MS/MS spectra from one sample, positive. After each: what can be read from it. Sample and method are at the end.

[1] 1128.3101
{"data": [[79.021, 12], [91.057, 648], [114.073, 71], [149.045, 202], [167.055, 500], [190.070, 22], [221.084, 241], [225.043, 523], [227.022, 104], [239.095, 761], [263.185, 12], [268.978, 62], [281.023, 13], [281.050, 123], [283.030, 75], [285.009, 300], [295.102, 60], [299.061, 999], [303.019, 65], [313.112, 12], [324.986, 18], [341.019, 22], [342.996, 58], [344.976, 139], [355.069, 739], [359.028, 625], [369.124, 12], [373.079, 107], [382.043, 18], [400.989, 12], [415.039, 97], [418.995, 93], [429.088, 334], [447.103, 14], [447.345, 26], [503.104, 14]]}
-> Not annotated. It comes off at 688 s.

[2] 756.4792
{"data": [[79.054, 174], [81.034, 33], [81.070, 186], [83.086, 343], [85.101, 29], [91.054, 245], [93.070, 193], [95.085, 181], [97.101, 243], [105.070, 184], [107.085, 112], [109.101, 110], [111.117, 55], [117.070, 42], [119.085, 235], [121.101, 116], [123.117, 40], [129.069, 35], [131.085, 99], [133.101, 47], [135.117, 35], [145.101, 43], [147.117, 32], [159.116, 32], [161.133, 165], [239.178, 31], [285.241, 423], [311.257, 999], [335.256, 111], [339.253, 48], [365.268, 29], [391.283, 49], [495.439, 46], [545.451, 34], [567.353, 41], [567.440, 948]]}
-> Fragments are those of a phosphatidylglycerol (or its isomer BMP). Mass fits PG 34:6, C40H67O10P, as [M+NH4]+. It comes off at 744 s.
Annotated peaks: 567.440 C37H59O4+ | 495.439 C31H59O4+ | 391.283 C24H39O4+ | 339.253 C20H35O4+ | 311.257 C19H35O3+ | 285.241 C17H33O3+ | 161.133 C12H17+ | 131.085 C10H11+ | 119.085 C9H11+ | 117.070 C9H9+ | 111.117 C8H15+ | 109.101 C8H13+ | 107.085 C8H11+ | 105.070 C8H9+ | 97.101 C7H13+ | 95.085 C7H11+ | 93.070 C7H9+ | 91.054 C7H7+ | 83.086 C6H11+ | 81.070 C6H9+ | 79.054 C6H7+

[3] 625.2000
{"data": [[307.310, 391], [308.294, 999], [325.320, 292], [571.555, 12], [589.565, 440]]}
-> No annotation. It comes off at 727 s.

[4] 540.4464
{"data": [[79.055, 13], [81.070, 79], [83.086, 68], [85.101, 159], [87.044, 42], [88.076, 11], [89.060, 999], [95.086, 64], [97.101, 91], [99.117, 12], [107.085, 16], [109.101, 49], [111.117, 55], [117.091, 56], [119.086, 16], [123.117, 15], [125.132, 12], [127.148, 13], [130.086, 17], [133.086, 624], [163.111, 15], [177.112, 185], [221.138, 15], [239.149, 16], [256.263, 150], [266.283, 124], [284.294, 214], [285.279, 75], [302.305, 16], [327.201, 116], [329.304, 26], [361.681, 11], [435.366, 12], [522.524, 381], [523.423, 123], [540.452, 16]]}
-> Ion formula C28H62NO8+; adduct and structure open. Likely class: Organooxygen compounds. (p = 0.99). It comes off at 678 s.
Annotated peaks: 540.452 C28H62NO8+ (precursor) | 327.201 C14H31O8+ | 284.294 C18H38NO+ | 266.283 C18H36N+ | 256.263 C16H34NO+ | 117.091 C6H13O2+ | 111.117 C8H15+ | 109.101 C8H13+ | 97.101 C7H13+ | 95.086 C7H11+ | 87.044 C4H7O2+ | 85.101 C6H13+ | 83.086 C6H11+ | 81.070 C6H9+

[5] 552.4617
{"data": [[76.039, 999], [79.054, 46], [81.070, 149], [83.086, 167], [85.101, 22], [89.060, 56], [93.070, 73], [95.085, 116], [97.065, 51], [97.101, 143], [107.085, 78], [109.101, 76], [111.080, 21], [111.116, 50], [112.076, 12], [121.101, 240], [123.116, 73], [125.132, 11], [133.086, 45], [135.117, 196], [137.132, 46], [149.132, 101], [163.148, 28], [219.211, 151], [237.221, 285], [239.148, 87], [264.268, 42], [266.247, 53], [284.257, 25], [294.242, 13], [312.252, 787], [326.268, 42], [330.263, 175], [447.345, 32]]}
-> Ion formula C33H62NO5+; adduct and structure open. Likely class: Carboxylic acids and derivatives. (p = 0.99). It comes off at 696 s.
Annotated peaks: 330.263 C18H36NO4+ | 326.268 C19H36NO3+ | 312.252 C18H34NO3+ | 266.247 C17H32NO+ | 264.268 C18H34N+ | 237.221 C16H29O+ | 219.211 C16H27+ | 149.132 C11H17+ | 137.132 C10H17+ | 135.117 C10H15+ | 123.116 C9H15+ | 111.116 C8H15+ | 109.101 C8H13+ | 107.085 C8H11+ | 97.101 C7H13+ | 97.065 C6H9O+ | 95.085 C7H11+ | 93.070 C7H9+ | 83.086 C6H11+ | 81.070 C6H9+ | 79.054 C6H7+ | 76.039 C2H6NO2+

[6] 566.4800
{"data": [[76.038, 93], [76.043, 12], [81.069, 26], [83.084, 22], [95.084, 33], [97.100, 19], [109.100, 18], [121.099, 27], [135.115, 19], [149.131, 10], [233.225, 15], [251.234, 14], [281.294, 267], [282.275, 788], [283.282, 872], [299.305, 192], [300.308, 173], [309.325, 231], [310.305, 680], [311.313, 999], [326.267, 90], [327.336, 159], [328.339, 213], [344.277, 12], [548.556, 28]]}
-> Unknown. It comes off at 730 s.

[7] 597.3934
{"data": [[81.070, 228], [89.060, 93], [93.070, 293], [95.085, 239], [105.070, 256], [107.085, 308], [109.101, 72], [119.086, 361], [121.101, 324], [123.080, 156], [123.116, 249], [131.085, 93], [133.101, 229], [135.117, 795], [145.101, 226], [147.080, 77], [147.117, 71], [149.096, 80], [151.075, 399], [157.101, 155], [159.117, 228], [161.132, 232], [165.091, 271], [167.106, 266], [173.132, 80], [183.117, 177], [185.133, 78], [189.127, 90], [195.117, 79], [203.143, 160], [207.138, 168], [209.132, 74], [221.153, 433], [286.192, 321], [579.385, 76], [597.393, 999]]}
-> Best ion formula, uncertain: C40H53O4+. Likely class: Prenol lipids. (p = 0.86). It comes off at 699 s.
Annotated peaks: 597.393 C40H53O4+ (precursor) | 286.192 C19H26O2+• | 221.153 C14H21O2+ | 209.132 C16H17+ | 207.138 C13H19O2+ | 203.143 C14H19O+ | 195.117 C15H15+ | 189.127 C13H17O+ | 185.133 C14H17+ | 183.117 C14H15+ | 173.132 C13H17+ | 167.106 C10H15O2+ | 165.091 C10H13O2+ | 161.132 C12H17+ | 159.117 C12H15+ | 157.101 C12H13+ | 151.075 C9H11O2+ | 149.096 C10H13O+ | 147.117 C11H15+ | 147.080 C10H11O+ | 135.117 C10H15+ | 131.085 C10H11+ | 123.116 C9H15+ | 123.080 C8H11O+ | 119.086 C9H11+ | 109.101 C8H13+ | 107.085 C8H11+ | 105.070 C8H9+ | 95.085 C7H11+ | 93.070 C7H9+ | 81.070 C6H9+
